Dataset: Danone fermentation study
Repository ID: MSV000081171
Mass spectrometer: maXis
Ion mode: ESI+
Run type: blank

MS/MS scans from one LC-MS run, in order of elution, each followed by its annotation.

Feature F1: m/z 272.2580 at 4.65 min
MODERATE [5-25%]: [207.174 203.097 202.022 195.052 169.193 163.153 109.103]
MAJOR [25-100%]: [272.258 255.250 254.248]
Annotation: The ion is C16H34NO2+. (p = 0.98).
Peaks: 272.258: precursor | 254.248: C16H32NO+ (H2O lost)

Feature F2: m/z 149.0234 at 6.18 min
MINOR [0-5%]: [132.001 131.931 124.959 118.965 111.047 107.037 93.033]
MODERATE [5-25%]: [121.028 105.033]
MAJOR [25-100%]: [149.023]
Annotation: The ion is C8H5O3+. (p = 1.00).
Peaks: 149.023: precursor | 121.028: C7H5O2+ (CO lost) | 105.033: C7H5O+ (CO2 lost) | 93.033: C6H5O+ (C2O2 lost)

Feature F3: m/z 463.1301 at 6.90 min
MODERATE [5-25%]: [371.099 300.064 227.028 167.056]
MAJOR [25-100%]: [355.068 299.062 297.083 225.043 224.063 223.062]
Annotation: The ion is C23H22F3N2O3S+. (p = 0.92).
Peaks: 355.068: C19H10F3N2O2+ (C4H12OS lost) | 223.062: C14H9NO2+•
